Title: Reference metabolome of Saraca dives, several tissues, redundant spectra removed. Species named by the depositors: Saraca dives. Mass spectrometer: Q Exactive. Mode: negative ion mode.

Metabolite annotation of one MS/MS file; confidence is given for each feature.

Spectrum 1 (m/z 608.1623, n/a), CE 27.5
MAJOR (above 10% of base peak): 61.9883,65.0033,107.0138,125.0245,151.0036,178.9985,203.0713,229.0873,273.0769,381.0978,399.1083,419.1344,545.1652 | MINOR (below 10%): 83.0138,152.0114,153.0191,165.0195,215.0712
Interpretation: The ion is C27H30NO15-.
Peaks: 419.1344 = C21H23O9-; 399.1083 = C21H19O8-; 381.0978 = C21H17O7-; 273.0769 = C15H13O5-; 229.0873 = C14H13O3-; 215.0712 = C13H11O3-; 203.0713 = C12H11O3-; 165.0195 = C8H5O4-; 153.0191 = C7H5O4-; 125.0245 = C6H5O3-; 83.0138 = C4H3O2-; 65.0033 = C4HO-

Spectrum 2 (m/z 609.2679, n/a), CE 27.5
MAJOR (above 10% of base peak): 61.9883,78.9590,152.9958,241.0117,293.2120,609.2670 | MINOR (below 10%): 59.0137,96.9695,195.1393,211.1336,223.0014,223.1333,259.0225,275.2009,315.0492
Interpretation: The ion is C27H46O13P-.
Peaks: 609.2670 = C27H46O13P- precursor; 315.0492 = C9H16O10P-; 293.2120 = C18H29O3-; 259.0225 = C6H12O9P-; 241.0117 = C6H10O8P-; 223.1333 = C13H19O3-; 223.0014 = C6H8O7P-; 195.1393 = C12H19O2-; 152.9958 = C3H6O5P-; 96.9695 = H2O4P-; 78.9590 = O3P-

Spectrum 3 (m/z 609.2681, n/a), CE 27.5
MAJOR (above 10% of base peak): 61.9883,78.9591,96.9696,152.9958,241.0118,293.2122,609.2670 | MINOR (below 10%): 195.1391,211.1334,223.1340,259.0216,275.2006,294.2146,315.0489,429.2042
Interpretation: The ion is C27H46O13P-.
Peaks: 609.2670 = C27H46O13P- precursor; 429.2042 = C21H34O7P-; 315.0489 = C9H16O10P-; 293.2122 = C18H29O3-; 241.0118 = C6H10O8P-; 223.1340 = C13H19O3-; 195.1391 = C12H19O2-; 152.9958 = C3H6O5P-; 96.9696 = H2O4P-; 78.9591 = O3P-

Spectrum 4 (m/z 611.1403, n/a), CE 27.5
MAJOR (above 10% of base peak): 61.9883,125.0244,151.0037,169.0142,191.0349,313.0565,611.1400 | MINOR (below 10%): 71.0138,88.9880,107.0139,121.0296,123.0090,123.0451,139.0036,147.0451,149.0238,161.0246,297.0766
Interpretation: The ion is C30H27O14-.
Peaks: 611.1400 = C30H27O14- precursor; 313.0565 = C13H13O9-; 297.0766 = C17H13O5-; 191.0349 = C10H7O4-; 169.0142 = C7H5O5-; 161.0246 = C9H5O3-; 149.0238 = C8H5O3-; 147.0451 = C9H7O2-; 125.0244 = C6H5O3-; 123.0451 = C7H7O2-; 121.0296 = C7H5O2-; 88.9880 = C2HO4-; 71.0138 = C3H3O2-

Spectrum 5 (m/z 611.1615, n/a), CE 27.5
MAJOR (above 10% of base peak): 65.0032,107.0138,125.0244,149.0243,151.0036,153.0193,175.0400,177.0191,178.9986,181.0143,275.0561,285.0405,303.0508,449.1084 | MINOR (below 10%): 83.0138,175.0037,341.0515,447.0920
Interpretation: C27H31O16-; most likely C27H32O16 as [M-H]-. No structure assigned.
Peaks: 449.1084 = C21H21O11-; 341.0515 = C14H13O10-; 303.0508 = C15H11O7-; 285.0405 = C15H9O6-; 275.0561 = C14H11O6-; 181.0143 = C8H5O5-; 177.0191 = C9H5O4-; 175.0400 = C10H7O3-; 153.0193 = C7H5O4-; 149.0243 = C8H5O3-; 125.0244 = C6H5O3-; 83.0138 = C4H3O2-; 65.0032 = C4HO-

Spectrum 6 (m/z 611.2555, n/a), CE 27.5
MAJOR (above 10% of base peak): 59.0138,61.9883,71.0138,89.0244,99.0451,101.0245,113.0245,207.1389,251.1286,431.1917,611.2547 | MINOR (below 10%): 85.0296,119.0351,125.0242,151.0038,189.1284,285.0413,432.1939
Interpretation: The ion is C26H43O16-.
Peaks: 611.2547 = C26H43O16- precursor; 431.1917 = C20H31O10-; 285.0413 = C15H9O6-; 251.1286 = C14H19O4-; 207.1389 = C13H19O2-; 189.1284 = C13H17O-; 125.0242 = C6H5O3-; 119.0351 = C4H7O4-; 113.0245 = C5H5O3-; 101.0245 = C4H5O3-; 99.0451 = C5H7O2-; 89.0244 = C3H5O3-; 85.0296 = C4H5O2-; 71.0138 = C3H3O2-; 59.0138 = C2H3O2-

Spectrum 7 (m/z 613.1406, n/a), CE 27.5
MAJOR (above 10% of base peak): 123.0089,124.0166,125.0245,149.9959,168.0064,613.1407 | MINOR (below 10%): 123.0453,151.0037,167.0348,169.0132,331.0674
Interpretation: C26H29O17-; most likely C26H30O17 as [M-H]-. No structure assigned.
Peaks: 613.1407 = C26H29O17- precursor; 331.0674 = C13H15O10-; 168.0064 = C7H4O5-•; 167.0348 = C8H7O4-; 125.0245 = C6H5O3-; 124.0166 = C6H4O3-•; 123.0453 = C7H7O2-

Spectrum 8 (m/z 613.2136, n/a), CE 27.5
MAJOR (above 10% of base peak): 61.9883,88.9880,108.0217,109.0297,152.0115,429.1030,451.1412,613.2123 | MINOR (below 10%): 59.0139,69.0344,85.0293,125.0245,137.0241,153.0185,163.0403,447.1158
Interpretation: The ion is C28H37O15-.
Peaks: 613.2123 = C28H37O15- precursor; 451.1412 = C25H23O8-; 447.1158 = C18H23O13-; 429.1030 = C18H21O12-; 163.0403 = C9H7O3-; 152.0115 = C7H4O4-•; 109.0297 = C6H5O2-; 108.0217 = C6H4O2-•; 88.9880 = C2HO4-

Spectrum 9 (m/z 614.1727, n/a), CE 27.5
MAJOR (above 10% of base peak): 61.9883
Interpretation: Precursor ion composition C26H32NO16-; no structure assigned.

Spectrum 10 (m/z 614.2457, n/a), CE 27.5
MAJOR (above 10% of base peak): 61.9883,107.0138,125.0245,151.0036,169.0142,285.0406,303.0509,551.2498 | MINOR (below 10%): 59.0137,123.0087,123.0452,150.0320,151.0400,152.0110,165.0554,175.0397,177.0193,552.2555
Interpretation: Precursor ion composition C28H40NO14-; no structure assigned.
Peaks: 303.0509 = C15H11O7-; 285.0406 = C15H9O6-; 177.0193 = C9H5O4-; 175.0397 = C10H7O3-; 169.0142 = C7H5O5-; 165.0554 = C9H9O3-; 151.0400 = C8H7O3-; 125.0245 = C6H5O3-; 123.0452 = C7H7O2-; 59.0137 = C2H3O2-

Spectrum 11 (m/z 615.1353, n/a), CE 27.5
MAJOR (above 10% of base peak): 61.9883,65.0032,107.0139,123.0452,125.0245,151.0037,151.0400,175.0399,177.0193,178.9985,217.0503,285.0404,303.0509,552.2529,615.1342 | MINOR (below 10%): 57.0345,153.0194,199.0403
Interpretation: Ion formula probably C29H27O15-.
Peaks: 615.1342 = C29H27O15- precursor; 303.0509 = C15H11O7-; 285.0404 = C15H9O6-; 217.0503 = C12H9O4-; 199.0403 = C12H7O3-; 177.0193 = C9H5O4-; 175.0399 = C10H7O3-; 153.0194 = C7H5O4-; 151.0400 = C8H7O3-; 125.0245 = C6H5O3-; 123.0452 = C7H7O2-; 65.0032 = C4HO-; 57.0345 = C3H5O-

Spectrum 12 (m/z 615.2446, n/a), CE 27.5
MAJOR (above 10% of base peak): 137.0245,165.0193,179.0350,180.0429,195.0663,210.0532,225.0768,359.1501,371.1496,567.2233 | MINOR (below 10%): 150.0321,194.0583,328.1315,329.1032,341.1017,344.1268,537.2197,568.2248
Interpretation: C32H39O12-; most likely C32H40O12 as [M-H]-. No structure assigned.
Peaks: 567.2233 = C31H35O10-; 371.1496 = C21H23O6-; 359.1501 = C20H23O6-; 329.1032 = C18H17O6-; 225.0768 = C11H13O5-; 210.0532 = C10H10O5-•; 195.0663 = C10H11O4-; 180.0429 = C9H8O4-•; 179.0350 = C9H7O4-; 165.0193 = C8H5O4-; 137.0245 = C7H5O3-
Candidates for C32H40O12 [M-H]-, with the chance of each: COc1cc(C(O)C(CO)Oc2c(OC)cc(C3Oc4c(OC)cc(CCCO)cc4C3CO)cc2OC)cc(OC)c1O (in silico) 0.14; something else 0.86

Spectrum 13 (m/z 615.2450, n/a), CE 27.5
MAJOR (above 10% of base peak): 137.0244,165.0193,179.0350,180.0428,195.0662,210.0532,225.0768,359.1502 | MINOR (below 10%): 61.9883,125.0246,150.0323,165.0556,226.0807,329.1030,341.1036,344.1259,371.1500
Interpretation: C32H39O12-; most likely C32H40O12 as [M-H]-. No structure assigned.
Peaks: 371.1500 = C21H23O6-; 359.1502 = C20H23O6-; 341.1036 = C19H17O6-; 225.0768 = C11H13O5-; 210.0532 = C10H10O5-•; 195.0662 = C10H11O4-; 180.0428 = C9H8O4-•; 179.0350 = C9H7O4-; 165.0556 = C9H9O3-; 165.0193 = C8H5O4-; 137.0244 = C7H5O3-; 125.0246 = C6H5O3-
Candidates for C32H40O12 [M-H]-, with the chance of each: COc1cc(C(O)C(CO)Oc2c(OC)cc(C3Oc4c(OC)cc(CCCO)cc4C3CO)cc2OC)cc(OC)c1O (in silico) 0.14; something else 0.86

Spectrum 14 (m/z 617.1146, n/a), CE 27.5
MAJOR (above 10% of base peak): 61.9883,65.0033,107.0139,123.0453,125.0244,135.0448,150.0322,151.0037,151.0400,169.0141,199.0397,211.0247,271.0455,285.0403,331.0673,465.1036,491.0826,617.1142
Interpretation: The ion is C28H25O16-.
Peaks: 617.1142 = C28H25O16- precursor; 491.0826 = C22H19O13-; 465.1036 = C21H21O12-; 331.0673 = C13H15O10-; 285.0403 = C15H9O6-; 271.0455 = C11H11O8-; 211.0247 = C9H7O6-; 199.0397 = C12H7O3-; 169.0141 = C7H5O5-; 151.0400 = C8H7O3-; 150.0322 = C8H6O3-•; 135.0448 = C8H7O2-; 125.0244 = C6H5O3-; 123.0453 = C7H7O2-; 65.0033 = C4HO-

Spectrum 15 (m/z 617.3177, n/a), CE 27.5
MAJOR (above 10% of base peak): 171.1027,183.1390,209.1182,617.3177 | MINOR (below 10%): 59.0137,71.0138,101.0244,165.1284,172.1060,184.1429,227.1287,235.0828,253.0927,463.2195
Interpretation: The ion is C30H49O13-.
Peaks: 617.3177 = C30H49O13- precursor; 463.2195 = C21H35O11-; 253.0927 = C9H17O8-; 227.1287 = C12H19O4-; 209.1182 = C12H17O3-; 183.1390 = C11H19O2-; 171.1027 = C9H15O3-; 165.1284 = C11H17O-; 101.0244 = C4H5O3-; 71.0138 = C3H3O2-; 59.0137 = C2H3O2-

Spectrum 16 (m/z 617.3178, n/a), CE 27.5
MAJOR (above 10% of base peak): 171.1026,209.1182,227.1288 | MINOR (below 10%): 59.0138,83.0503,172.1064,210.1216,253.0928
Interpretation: C30H49O13-; most likely C30H50O13 as [M-H]-. No structure assigned. Likely class: Fatty Acyls.
Peaks: 253.0928 = C9H17O8-; 227.1288 = C12H19O4-; 209.1182 = C12H17O3-; 171.1026 = C9H15O3-

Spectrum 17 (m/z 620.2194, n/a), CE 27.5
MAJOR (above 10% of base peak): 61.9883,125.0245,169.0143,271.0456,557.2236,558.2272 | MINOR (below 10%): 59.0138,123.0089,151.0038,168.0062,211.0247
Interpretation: Level 4: C26H38NO16-.
Peaks: 271.0456 = C11H11O8-; 211.0247 = C9H7O6-; 169.0143 = C7H5O5-; 125.0245 = C6H5O3-

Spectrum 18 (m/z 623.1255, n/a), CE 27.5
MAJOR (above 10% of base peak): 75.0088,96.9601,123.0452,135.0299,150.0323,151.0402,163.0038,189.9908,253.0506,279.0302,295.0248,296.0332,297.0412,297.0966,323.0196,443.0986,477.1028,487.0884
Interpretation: The ion is C27H27O17-.
Peaks: 487.0884 = C23H19O12-; 443.0986 = C22H19O10-; 297.0412 = C16H9O6-; 253.0506 = C15H9O4-; 151.0402 = C8H7O3-; 150.0323 = C8H6O3-•; 135.0299 = C4H7O5-; 123.0452 = C7H7O2-; 75.0088 = C2H3O3-

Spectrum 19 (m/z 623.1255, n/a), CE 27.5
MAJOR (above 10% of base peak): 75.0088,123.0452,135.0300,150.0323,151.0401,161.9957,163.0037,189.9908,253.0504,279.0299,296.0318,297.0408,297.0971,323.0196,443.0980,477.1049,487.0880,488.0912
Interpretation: The ion is C27H27O17-.
Peaks: 487.0880 = C23H19O12-; 477.1049 = C22H21O12-; 443.0980 = C22H19O10-; 297.0408 = C16H9O6-; 253.0504 = C15H9O4-; 151.0401 = C8H7O3-; 150.0323 = C8H6O3-•; 135.0300 = C4H7O5-; 123.0452 = C7H7O2-; 75.0088 = C2H3O3-

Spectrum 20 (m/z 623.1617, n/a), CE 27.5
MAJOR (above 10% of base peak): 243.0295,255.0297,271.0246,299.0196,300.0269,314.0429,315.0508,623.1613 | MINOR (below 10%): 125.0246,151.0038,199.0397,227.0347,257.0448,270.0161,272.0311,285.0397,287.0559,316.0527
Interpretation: C28H32O16, seen as [M-H]-. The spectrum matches isorhamnetin-3-O-rutinoside, COc1cc(-c2oc3cc(O)cc(O)c3c(=O)c2OC2OC(COC3OC(C)C(O)C(O)C3O)C(O)C(O)C2O)ccc1O (MSI level 2). Ambiguous: COc1cc(-c2oc3cc(O)cc(O)c3c(=O)c2OCC2OC(OC3OC(C)C(O)C(O)C3O)C(O)C(O)C2O)ccc1O fits too.
Peaks: 623.1613 = C28H31O16- precursor; 315.0508 = C16H11O7-; 314.0429 = C16H10O7-•; 300.0269 = C15H8O7-•; 287.0559 = C15H11O6-; 243.0295 = C13H7O5-; 227.0347 = C13H7O4-; 199.0397 = C12H7O3-

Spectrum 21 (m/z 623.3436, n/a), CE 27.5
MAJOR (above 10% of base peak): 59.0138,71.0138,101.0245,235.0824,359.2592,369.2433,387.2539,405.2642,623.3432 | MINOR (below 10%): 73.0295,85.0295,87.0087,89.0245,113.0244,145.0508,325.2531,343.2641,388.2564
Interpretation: Best formula C33H52O11 as [M-H]-; not identified further.
Peaks: 623.3432 = C33H51O11- precursor; 405.2642 = C24H37O5-; 387.2539 = C24H35O4-; 369.2433 = C24H33O3-; 359.2592 = C23H35O3-; 343.2641 = C23H35O2-; 325.2531 = C23H33O-; 235.0824 = C9H15O7-; 145.0508 = C6H9O4-; 113.0244 = C5H5O3-; 101.0245 = C4H5O3-; 89.0245 = C3H5O3-; 87.0087 = C3H3O3-; 85.0295 = C4H5O2-; 73.0295 = C3H5O2-; 71.0138 = C3H3O2-; 59.0138 = C2H3O2-

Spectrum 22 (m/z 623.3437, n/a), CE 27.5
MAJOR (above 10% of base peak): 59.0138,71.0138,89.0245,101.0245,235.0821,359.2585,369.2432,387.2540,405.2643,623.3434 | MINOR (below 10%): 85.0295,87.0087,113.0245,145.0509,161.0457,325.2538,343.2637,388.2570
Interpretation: Formula only (level 4): C33H52O11, [M-H]-.
Peaks: 623.3434 = C33H51O11- precursor; 405.2643 = C24H37O5-; 387.2540 = C24H35O4-; 369.2432 = C24H33O3-; 359.2585 = C23H35O3-; 343.2637 = C23H35O2-; 325.2538 = C23H33O-; 235.0821 = C9H15O7-; 161.0457 = C6H9O5-; 145.0509 = C6H9O4-; 113.0245 = C5H5O3-; 101.0245 = C4H5O3-; 89.0245 = C3H5O3-; 87.0087 = C3H3O3-; 85.0295 = C4H5O2-; 71.0138 = C3H3O2-; 59.0138 = C2H3O2-

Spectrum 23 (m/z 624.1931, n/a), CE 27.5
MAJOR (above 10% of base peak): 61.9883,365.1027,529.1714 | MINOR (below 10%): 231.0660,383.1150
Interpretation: Level 4: C28H34NO15-.
Peaks: 529.1714 = C27H29O11-; 383.1150 = C21H19O7-; 365.1027 = C21H17O6-; 231.0660 = C13H11O4-

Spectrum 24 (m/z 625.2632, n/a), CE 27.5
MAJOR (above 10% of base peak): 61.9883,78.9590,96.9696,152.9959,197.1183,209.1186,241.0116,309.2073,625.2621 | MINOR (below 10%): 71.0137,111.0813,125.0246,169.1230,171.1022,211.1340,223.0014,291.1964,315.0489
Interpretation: The ion is C27H46O14P-.
Peaks: 625.2621 = C27H46O14P- precursor; 315.0489 = C9H16O10P-; 309.2073 = C18H29O4-; 291.1964 = C18H27O3-; 241.0116 = C6H10O8P-; 223.0014 = C6H8O7P-; 211.1340 = C12H19O3-; 209.1186 = C12H17O3-; 197.1183 = C11H17O3-; 171.1022 = C9H15O3-; 169.1230 = C10H17O2-; 152.9959 = C3H6O5P-; 125.0246 = C6H5O3-; 111.0813 = C7H11O-; 96.9696 = H2O4P-; 78.9590 = O3P-; 71.0137 = C3H3O2-

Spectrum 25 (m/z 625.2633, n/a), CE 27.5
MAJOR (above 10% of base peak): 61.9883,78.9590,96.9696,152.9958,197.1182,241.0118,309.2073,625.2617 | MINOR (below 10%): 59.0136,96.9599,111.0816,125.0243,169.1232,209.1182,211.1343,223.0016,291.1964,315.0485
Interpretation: The ion is C27H46O14P-.
Peaks: 625.2617 = C27H46O14P- precursor; 315.0485 = C9H16O10P-; 309.2073 = C18H29O4-; 291.1964 = C18H27O3-; 241.0118 = C6H10O8P-; 223.0016 = C6H8O7P-; 211.1343 = C12H19O3-; 209.1182 = C12H17O3-; 197.1182 = C11H17O3-; 169.1232 = C10H17O2-; 152.9958 = C3H6O5P-; 125.0243 = C6H5O3-; 111.0816 = C7H11O-; 96.9696 = H2O4P-; 78.9590 = O3P-; 59.0136 = C2H3O2-

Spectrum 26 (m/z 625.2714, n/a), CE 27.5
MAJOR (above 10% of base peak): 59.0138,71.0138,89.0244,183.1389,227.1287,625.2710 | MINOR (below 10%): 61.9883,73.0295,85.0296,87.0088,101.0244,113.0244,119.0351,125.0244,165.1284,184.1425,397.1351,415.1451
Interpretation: The ion is C27H45O16-.
Peaks: 625.2710 = C27H45O16- precursor; 415.1451 = C15H27O13-; 397.1351 = C15H25O12-; 227.1287 = C12H19O4-; 183.1389 = C11H19O2-; 165.1284 = C11H17O-; 125.0244 = C6H5O3-; 113.0244 = C5H5O3-; 101.0244 = C4H5O3-; 89.0244 = C3H5O3-; 85.0296 = C4H5O2-; 71.0138 = C3H3O2-; 59.0138 = C2H3O2-

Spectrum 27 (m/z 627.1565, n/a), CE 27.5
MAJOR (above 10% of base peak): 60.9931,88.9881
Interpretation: Ion formula probably C27H31O17-.
Peaks: 88.9881 = C2HO4-; 60.9931 = CHO3-

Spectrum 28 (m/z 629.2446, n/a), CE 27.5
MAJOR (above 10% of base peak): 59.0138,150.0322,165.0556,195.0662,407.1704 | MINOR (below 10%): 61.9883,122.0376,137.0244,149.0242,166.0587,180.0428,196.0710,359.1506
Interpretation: C29H41O15-; most likely C27H38O13 as [M+CH3COO]-. No structure assigned.
Peaks: 407.1704 = C21H27O8-; 359.1506 = C20H23O6-; 195.0662 = C10H11O4-; 165.0556 = C9H9O3-; 150.0322 = C8H6O3-•; 149.0242 = C8H5O3-; 59.0138 = C2H3O2-
Candidates for C27H38O13 [M+CH3COO]-, with the chance of each: COc1cc(C(O)C(CO)Oc2c(OC)cc(CCCO)cc2OC)ccc1OC1OC(CO)C(O)C(O)C1O 0.49; something else 0.51

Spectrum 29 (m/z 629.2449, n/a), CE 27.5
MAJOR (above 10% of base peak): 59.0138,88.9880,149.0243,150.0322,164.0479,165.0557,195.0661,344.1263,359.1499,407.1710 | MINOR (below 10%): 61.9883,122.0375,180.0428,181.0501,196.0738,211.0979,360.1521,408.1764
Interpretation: C29H41O15-; most likely C27H38O13 as [M+CH3COO]-. No structure assigned.
Peaks: 407.1710 = C21H27O8-; 359.1499 = C20H23O6-; 344.1263 = C19H20O6-•; 211.0979 = C11H15O4-; 195.0661 = C10H11O4-; 165.0557 = C9H9O3-; 164.0479 = C9H8O3-•; 150.0322 = C8H6O3-•; 149.0243 = C8H5O3-; 88.9880 = C2HO4-; 59.0138 = C2H3O2-
Candidates for C27H38O13 [M+CH3COO]-, with the chance of each: COc1cc(C(O)C(CO)Oc2c(OC)cc(CCCO)cc2OC)ccc1OC1OC(CO)C(O)C(O)C1O 0.49; something else 0.51
